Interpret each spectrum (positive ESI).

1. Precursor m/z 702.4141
129.1017 11
148.0725 6
171.1460 27
184.0735 73 C5H15NO4P+
185.1615 6
198.1163 6
199.1494 23 C15H19+
200.0972 7
217.0891 12
231.1641 13
246.1261 9
274.1149 52
275.1248 7
325.1905 8 C18H30O3P+
345.1843 99
346.1968 23 C13H33NO7P+
347.1473 6
347.1980 6
359.0344 6
373.1897 100 C22H30O3P+
374.1883 34
375.1962 8
391.1483 6 C17H28O8P+
472.2533 30
473.2581 9
516.9849 6
571.3207 8
643.9959 18
Result: Precursor ion composition C39H61NO8P+; no structure assigned. Eluted at 3.9 min.

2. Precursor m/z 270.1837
131.0470 16
147.0802 15 C10H11O+ loss of C8H13N
197.1272 5
207.1167 5 C16H15+ loss of C2H9NO
210.1033 12
225.1260 100 C16H17O+ loss of C2H7N
226.1296 21
Result: Ion formula C18H24NO+; adduct and structure open. Estimated probability 1.00. Eluted at 4.0 min.

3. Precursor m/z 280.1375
114.0903 13 C6H12NO+ loss of C5H10O6
119.0443 6
127.0386 8 C6H7O3+ loss of C5H15NO4
137.0977 5
138.0565 10
139.0973 5
143.0576 13
144.1063 5
149.0177 6
150.0885 12
154.0821 12
156.1068 5
161.0632 15
174.9705 6
180.1082 8
182.0806 5 C9H12NO3+ loss of C2H10O4
183.0857 5 C6H15O6+ loss of C5H7NO
191.0966 5
196.0884 6
198.1116 38 C10H16NO3+ loss of CH6O4
199.1195 8
200.0736 6
216.1213 100 C10H18NO4+ loss of CH2O2 + H2O
217.1246 20
218.1235 7
244.1162 36 C11H18NO5+ loss of 2 H2O
245.1234 6
262.1290 16 C11H20NO6+ loss of H2O
Result: Ion C11H22NO7+, likely [M+H]+ of C11H21NO7; structure open. Estimated probability 0.93. Eluted at 0.3 min.
Chance of each structure for C11H21NO7 [M+H]+: CC(C)C(NCC(=O)C(O)C(O)C(O)CO)C(=O)O 0.22 | N-(1-Deoxy-1-fructosyl)valine, CC(C)C(NCC1(O)OC(CO)C(O)C1O)C(=O)O 0.20 | N-(1-deoxy-fructopyranos-1-yl)-valine betaine, CC(C)C(NCC1(O)OCC(O)C(O)C1O)C(=O)O 0.19 | CC(C)C(NC(C=O)C(O)C(O)C(O)CO)C(=O)O 0.08 | other 0.31

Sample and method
Source given for the study: animalia
Acquired on: maXis
Preparation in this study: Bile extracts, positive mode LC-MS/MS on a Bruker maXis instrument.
Material: bile
Method: positive mode LC-MS/MS, maXis
Study: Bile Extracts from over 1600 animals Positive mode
Tags: Bile Acids, Animals, Bile Salts
Accession: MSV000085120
